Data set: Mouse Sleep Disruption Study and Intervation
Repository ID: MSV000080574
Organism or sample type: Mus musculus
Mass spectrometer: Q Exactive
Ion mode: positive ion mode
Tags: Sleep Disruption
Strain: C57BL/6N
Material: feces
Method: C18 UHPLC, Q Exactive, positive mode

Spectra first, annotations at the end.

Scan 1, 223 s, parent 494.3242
strong (>30%): 110.0712 [C5H8N3+] 494.3222 [C26H44N3O6+ precursor]
medium (5-30%): 81.0698 [C6H9+] 84.0807 [C5H10N+] 95.0602 [C5H7N2+] 95.0853 [C7H11+] 109.1010 [C8H13+] 136.0862 [C7H10N3+] 152.0818 [C7H10N3O+] 156.0769 [C6H10N3O2+] 165.0552 [C9H9O3+] 198.0873 [C8H12N3O3+] 406.3065 [C23H40N3O3+ (loss of C3H4O3)] 407.3088 448.3139 [C25H42N3O4+ (loss of CH2O2)] 452.3121 [C24H42N3O5+ (loss of C2H2O)] 476.3159
weak (<5%): 55.0546 [C4H7+] 67.0546 [C5H7+] 69.0702 107.0852 [C8H11+] 113.0711 [C5H9N2O+] 119.0854 [C9H11+] 121.1008 [C9H13+] 125.0958 [C8H13O+] 130.0859 133.1006 [C10H13+] 136.0761 [C8H10NO+] 145.1004 147.1162 [C11H15+] 154.0974 159.1173 [C12H15+] 180.0764 [C8H10N3O2+] 182.0810 [C9H12NO3+] 449.3184 475.3229
Scan 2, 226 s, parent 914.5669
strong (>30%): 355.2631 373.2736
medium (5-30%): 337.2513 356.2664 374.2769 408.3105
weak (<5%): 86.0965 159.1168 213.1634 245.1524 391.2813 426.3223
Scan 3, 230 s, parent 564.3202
strong (>30%): 413.3056 [C24H45O3S+] 414.3094 431.3153
medium (5-30%): 81.0700 [C6H9+] 95.0854 [C7H11+] 107.0854 [C8H11+] 145.1010 [C11H13+] 159.1172 [C12H15+] 213.1637 [C16H21+] 227.1787 [C17H23+] 241.1951 [C18H25+] 255.2098 [C19H27+] 395.2944 432.3192 443.2875 [C23H41NO7+•] 444.2896
weak (<5%): 161.1322 201.1631 401.2782
Scan 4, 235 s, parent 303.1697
strong (>30%): 243.1490 [C15H19N2O+ (loss of C2H4O2)] 303.1693 [C17H23N2O3+ precursor]
medium (5-30%): 124.0758 [C7H10NO+] 148.0755 [C9H10NO+] 166.0865 [C9H12NO2+] 180.1021 [C10H14NO2+] 244.1526
weak (<5%): 137.0601 215.1178 230.1413 267.1489 284.1477 285.1575 287.1400 [C16H19N2O3+ (loss of CH4)]
Scan 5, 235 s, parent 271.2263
strong (>30%): 55.0547 [C4H7+] 67.0545 [C5H7+] 69.0702 [C5H9+] 81.0700 [C6H9+] 83.0856 [C6H11+] 95.0855 [C7H11+] 97.1012 [C7H13+] 107.0855 [C8H11+] 109.1011 [C8H13+] 111.1168 [C8H15+] 121.1011 [C9H13+] 133.1011 [C10H13+] 135.1167 [C10H15+] 161.1323 217.1952 [C16H25+ (loss of 3 H2O)] 235.2054 [C16H27O+ (loss of 2 H2O)]
medium (5-30%): 57.0704 [C4H9+] 79.0545 [C6H7+] 91.0542 93.0698 [C7H9+] 97.0648 [C6H9O+] 105.0700 111.0804 [C7H11O+] 119.0855 123.1168 [C9H15+] 137.1324 [C10H17+] 139.1116 [C9H15O+] 147.1166 [C11H15+] 149.1323 [C11H17+] 151.1482 [C11H19+] 153.1274 [C10H17O+] 165.1275 175.1483 [C13H19+ (loss of C3H12O3)] 179.1429 218.1985 253.2161 [C16H29O2+ (loss of H2O)]
Scan 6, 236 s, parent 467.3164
strong (>30%): 81.0701 [C6H9+] 95.0856 [C7H11+] 107.0855 [C8H11+] 109.1012 [C8H13+] 119.0855 [C9H11+] 121.1012 [C9H13+] 145.1012 [C11H13+] 147.1169 [C11H15+] 149.1325 [C11H17+] 159.1167 [C12H15+] 161.1325 [C12H17+] 173.1321 [C13H17+] 201.1635 [C15H21+] 215.1793 [C16H23+] 467.3157 [C30H43O4+ precursor]
medium (5-30%): 67.0547 [C5H7+] 69.0701 [C5H9+] 93.0697 [C7H9+] 105.0699 [C8H9+] 123.1168 [C9H15+] 131.0856 [C10H11+] 133.1013 [C10H13+] 135.1168 [C10H15+] 140.0686 157.1010 [C12H13+] 170.0814 175.1486 [C13H19+] 185.1320 [C14H17+] 189.1645 [C14H21+] 203.1791 [C15H23+] 205.1223 219.1378 [C14H19O2+] 231.1382 [C15H19O2+] 413.3047 421.3099 422.3140
Scan 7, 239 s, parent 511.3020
strong (>30%): 511.3029 [C29H44NaO6+ precursor]
medium (5-30%): 413.2663
weak (<5%): 67.0548 72.0812 81.0701 [C6H9+] 84.0804 95.0855 [C7H11+] 107.0856 [C8H11+] 116.0704 119.0854 [C9H11+] 133.1011 [C10H13+] 137.0956 140.0675 145.1018 [C11H13+] 147.0442 [C9H7O2+] 149.1326 [C11H17+] 161.1321 177.0538 [C10H9O3+] 187.1500 325.1581 331.1882 397.1833 412.2538 414.2702 457.3032 468.3208
Scan 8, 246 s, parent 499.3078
strong (>30%): 59.0495 [C3H7O+] 95.0854 [C7H11+] 105.0697 [C8H9+] 119.0849 [C9H11+] 133.1014 [C10H13+] 145.1011 [C11H13+] 147.1168 [C11H15+] 159.1169 [C12H15+] 161.1321 [C12H17+] 173.1321 [C13H17+] 187.1486 [C14H19+] 219.1381 [C14H19O2+] 427.3313
medium (5-30%): 70.0653 81.0698 [C6H9+] 93.0700 [C7H9+] 107.0855 [C8H11+] 109.1012 [C8H13+] 115.0751 [C6H11O2+] 117.0905 [C6H13O2+] 118.0860 121.1011 [C9H13+] 123.1165 [C9H15+] 131.0851 [C10H11+] 135.1166 [C10H15+] 150.0910 171.1169 [C13H15+] 175.1477 [C13H19+] 185.1322 [C14H17+] 189.1640 [C14H21+] 199.1476 [C15H19+] 201.1635 [C15H21+] 233.1537 [C15H21O2+] 235.1695 [C15H23O2+] 247.1682 [C16H23O2+] 431.2735
Scan 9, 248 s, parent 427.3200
strong (>30%): 81.0699 [C6H9+] 93.0698 [C7H9+] 95.0854 [C7H11+] 105.0697 [C8H9+] 107.0854 [C8H11+] 109.1011 [C8H13+] 119.0854 [C9H11+] 121.1010 [C9H13+] 133.1010 [C10H13+] 145.1010 [C11H13+] 147.1167 [C11H15+] 149.1324 [C11H17+] 159.1168 [C12H15+] 161.1324 [C12H17+] 171.1166 [C13H15+] 173.1324 [C13H17+] 175.1480 [C13H19+] 187.1477 [C14H19+] 247.1688 [C16H23O2+] 261.1845 [C17H25O2+] 355.2629 [C24H35O2+ (loss of C4H8O)] 356.2663 373.2733 [C24H37O3+ (loss of C4H6)] 409.3092 [C28H41O2+ (loss of H2O)]
medium (5-30%): 135.1168 [C10H15+] 157.1010 [C12H13+] 163.1480 [C12H19+] 165.1273 [C11H17O+] 179.1428 [C12H19O+] 183.1166 [C14H15+] 185.1323 [C14H17+] 191.1428 [C13H19O+] 199.1480 [C15H19+] 201.1636 [C15H21+] 211.1477 [C16H19+] 243.1740 [C17H23O+]
Scan 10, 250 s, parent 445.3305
strong (>30%): 95.0855 [C7H11+] 97.0647 107.0854 [C8H11+] 119.0855 [C9H11+] 121.1011 [C9H13+] 133.1012 [C10H13+] 147.1168 [C11H15+] 159.1168 [C12H15+] 161.1323 [C12H17+] 173.1323 [C13H17+] 187.1476 [C14H19+] 199.1482 [C15H19+] 369.2783 [C25H37O2+ (loss of C3H8O2)] 427.3197 [C28H43O3+ (loss of H2O)]
medium (5-30%): 81.0700 [C6H9+] 93.0696 [C7H9+] 105.0699 [C8H9+] 109.1010 [C8H13+] 135.1168 [C10H15+] 145.1014 [C11H13+] 149.1324 [C11H17+] 157.1003 [C12H13+] 163.1481 171.1173 [C13H15+] 175.1118 [C12H15O+] 175.1478 [C13H19+] 185.1319 [C14H17+] 191.1428 [C13H19O+] 201.1638 [C15H21+] 213.1642 [C16H21+] 217.1596 [C15H21O+] 219.1743 [C15H23O+] 231.1736 [C16H23O+] 427.2455 428.3262 445.3346 [C28H45O4+ precursor]
Scan 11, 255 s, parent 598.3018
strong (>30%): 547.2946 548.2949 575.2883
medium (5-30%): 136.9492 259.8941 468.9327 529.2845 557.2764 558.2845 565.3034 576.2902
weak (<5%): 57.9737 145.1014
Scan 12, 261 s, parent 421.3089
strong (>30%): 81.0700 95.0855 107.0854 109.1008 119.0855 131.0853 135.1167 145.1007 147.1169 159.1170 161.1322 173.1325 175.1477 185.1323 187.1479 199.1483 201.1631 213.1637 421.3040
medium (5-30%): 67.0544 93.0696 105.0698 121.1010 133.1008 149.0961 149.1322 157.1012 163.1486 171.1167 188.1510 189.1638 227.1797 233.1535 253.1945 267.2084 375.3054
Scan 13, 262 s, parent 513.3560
strong (>30%): 513.3583 [C32H49O5+ precursor]
medium (5-30%): 81.0700 [C6H9+] 95.0855 [C7H11+] 105.0697 [C8H9+] 107.0853 [C8H11+] 109.1011 [C8H13+] 119.0854 [C9H11+] 121.1009 [C9H13+] 135.1165 [C10H15+] 145.1009 [C11H13+] 147.1162 [C11H15+] 157.1011 [C12H13+] 159.1165 [C12H15+] 161.1326 [C12H17+] 173.1321 [C13H17+] 175.1479 [C13H19+] 185.1328 [C14H17+] 187.1479 [C14H19+] 189.1635 [C14H21+] 199.1480 [C15H19+] 201.1638 [C15H21+] 419.2962 [C29H39O2+ (loss of C3H10O3)] 437.3040 [C29H41O3+ (loss of C3H8O2)] 455.3153 [C29H43O4+ (loss of C3H6O)]
weak (<5%): 133.1010 [C10H13+] 149.1322 [C11H17+] 191.1426 [C13H19O+] 203.1792 [C15H23+] 205.1581 [C14H21O+] 213.1631 [C16H21+] 221.1539 [C14H21O2+] 231.1392 [C15H19O2+] 245.1529 [C16H21O2+] 409.3064 411.3244 [C28H43O2+] 427.3231
Scan 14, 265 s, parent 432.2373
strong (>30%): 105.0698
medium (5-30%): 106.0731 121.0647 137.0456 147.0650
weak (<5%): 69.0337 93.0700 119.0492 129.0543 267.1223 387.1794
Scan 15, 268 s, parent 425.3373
strong (>30%): 95.0855 [C7H11+] 425.3364 [C24H45N2O4+ precursor]
medium (5-30%): 55.0548 [C4H7+] 69.0701 [C5H9+] 81.0701 [C6H9+] 90.9767 93.0698 [C7H9+] 105.0696 [C8H9+] 107.0852 [C8H11+] 109.1011 [C8H13+] 119.0853 [C9H11+] 121.1011 [C9H13+] 123.1164 [C9H15+] 131.0854 [C10H11+] 133.1007 [C10H13+] 135.1165 [C10H15+] 145.1010 [C11H13+] 147.1164 [C11H15+] 149.0963 [C10H13O+] 149.1328 [C11H17+] 157.1013 [C12H13+] 159.1168 [C12H15+] 161.1322 [C12H17+] 163.1486 [C12H19+] 171.1164 [C13H15+] 173.1322 [C13H17+] 175.1478 [C13H19+] 177.1633 [C13H21+] 187.1480 [C14H19+] 189.1624 [C14H21+] 201.1630 [C15H21+] 203.1432 [C14H19O+] 353.2465 371.2564 372.2642 407.3275 [C24H43N2O3+ (loss of H2O)]
Scan 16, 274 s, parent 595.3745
strong (>30%): 188.0703 [C11H10NO2+] 205.0969 [C11H13N2O2+] 337.2511 [C24H33O+]
medium (5-30%): 159.0915 [C10H11N2+] 180.1015 189.0732 209.1315 [C16H17+] 227.1436 [C16H19O+] 303.1677 319.2403 [C24H31+] 338.2537 541.3442 [C35H45N2O3+ (loss of 3 H2O)] 542.3448 [C32H48NO6+ (loss of C3H3N)]
weak (<5%): 105.0695 145.1007 [C11H13+] 146.0598 [C9H8NO+] 157.1000 [C12H13+] 159.1167 [C12H15+] 162.0541 171.1171 199.1487 [C15H19+] 206.1006 208.0592 213.1648 [C16H21+] 227.1791 [C17H23+] 555.3665 595.3666 [C35H51N2O6+ precursor]
Scan 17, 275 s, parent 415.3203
strong (>30%): 81.0700 [C6H9+] 95.0852 [C7H11+] 107.0856 [C8H11+] 121.1012 [C9H13+] 133.1010 [C10H13+] 135.1169 [C10H15+] 147.1167 [C11H15+] 159.1168 [C12H15+] 161.1321 [C12H17+] 357.2785 [C24H37O2+ (loss of C3H6O)] 397.3098 [C27H41O2+ (loss of H2O)] 415.3215 [C27H43O3+ precursor]
medium (5-30%): 67.0545 85.0285 93.0697 [C7H9+] 97.1011 109.1009 [C8H13+] 119.0852 [C9H11+] 123.1167 [C9H15+] 131.0852 [C10H11+] 145.1012 [C11H13+] 149.0963 149.1323 [C11H17+] 157.1007 [C12H13+] 163.1481 [C12H19+] 171.1165 [C13H15+] 173.1321 [C13H17+] 175.1477 [C13H19+] 185.1324 [C14H17+] 199.1469 [C15H19+] 213.1628 [C16H21+] 215.1795 [C16H23+] 289.2148 303.2328 351.0857 398.3136
Scan 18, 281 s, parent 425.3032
strong (>30%): 81.0700 [C6H9+] 95.0855 [C7H11+] 107.0854 [C8H11+] 119.0854 [C9H11+] 161.1323 [C12H17+] 163.1479 [C12H19+] 173.1323 [C13H17+] 175.1481 [C13H19+] 189.1637 [C14H21+] 230.1572
medium (5-30%): 75.0265 93.0698 [C7H9+] 105.0697 [C8H9+] 109.1011 [C8H13+] 121.1010 [C9H13+] 131.0854 [C10H11+] 133.1011 [C10H13+] 135.1173 [C10H15+] 145.1010 [C11H13+] 147.1165 [C11H15+] 149.1325 [C11H17+] 151.0750 [C9H11O2+] 159.1165 [C12H15+] 162.1357 164.1514 171.1163 [C13H15+] 176.1514 177.1635 [C13H21+] 185.1323 [C14H17+] 187.1475 [C14H19+] 190.1671 201.1632 [C15H21+] 203.1425 [C14H19O+] 231.1391 [C15H19O2+] 380.2253 425.2996 [C28H41O3+ precursor]

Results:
1 (494.3242): Ion C26H44N3O6+, likely [M+H]+ of C26H43N3O6; structure open.
Chance of each structure for C26H43N3O6 [M+H]+: CC(=O)N(C(=O)CCCCCCCCCCCCCCCCC(=O)O)C(Cc1cnc[nH]1)C(=O)O (in silico): 0.17; other: 0.83
2 (914.5669): No annotation.
3 (564.3202): Ion formula C27H50NO9S+; adduct and structure open. (p = 0.98)
4 (303.1697): Ion formula C17H23N2O3+; adduct and structure open. (p = 0.99)
5 (271.2263): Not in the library, but it fragments like 12-Hydroxy lauric acid (O=C(O)CCCCCCCCCCCO) offset by +54.0470 = +C4H6. Formula C16H30O3, [M+H]+. The scaffold is a hypothesis.
6 (467.3164): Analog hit: 3-O-acetyl-11-hydroxy-beta-boswellic acid | CC(=O)OC1CCC2(C)C(CCC3(C)C2C(O)C=C2C4C(C)C(C)CCC4(C)CCC23C)C1(C)C(=O)O | [M+H-H2O]+ | delta -30.0470 | -C2H6. Ion formula C30H43O4+. Treat the relationship as a lead only.
7 (511.3020): Ion C29H44NaO6+, likely [M+Na]+ of C29H44O6; structure open. (p = 0.91)
8 (499.3078): Ion formula C30H43O6+; adduct and structure open. (p = 1.00)
9 (427.3200): Ion formula C28H43O3+; adduct and structure open. (p = 0.99)
10 (445.3305): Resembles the [M+H]+ spectrum of 9-acetyl-17-hydroxy-10,14-dimethyl-20-oxahexacyclo[11.9.0.0<2,10>.0<4,9>.0<14, 19>.0<19,21>]docosane (CC(=O)C12CCCCC1CC1C3CC4OC45CC(O)CCC5(C)C3CCC12C, m/z 387.2894); the precursor differs by +C3H6O. Likely C28H44O4, observed as [M+H]+. The link is tentative.
11 (598.3018): Unknown.
12 (421.3089): Unassigned.
13 (513.3560): Ion formula C32H49O5+; adduct and structure open.
14 (432.2373): Unassigned.
15 (425.3373): Ion C24H45N2O4+; neutral C24H44N2O4, RDBE 4; structure open.
16 (595.3745): Tentative: Trp-CA (C35H50N2O6, [M+H]+), C(c1c[nH]c2ccccc12)C(NC(=O)CCC(C)C1CCC2C3C(O)CC4CC(O)CCC4(C)C3CC(O)C12C)C(=O)O, or a close isomer. Could also be Trp-bMCA (CC(CCC(=O)NC(Cc1c[nH]c2ccccc12)C(=O)O)C1CCC2C3C(O)C(O)C4CC(O)CCC4(C)C3CCC12C).
17 (415.3203): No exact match. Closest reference: zymosterone, CC(C)=CCCC(C)C1CCC2C3=C(CCC21C)C1(C)CCC(=O)CC1CC3 ([M+H]+ 383.3308), shifted by +31.9898 (+O2). Ion C27H43O3+, neutral C27H42O3. Treat the relationship as a lead only.
18 (425.3032): Ion formula C28H41O3+; adduct and structure open.
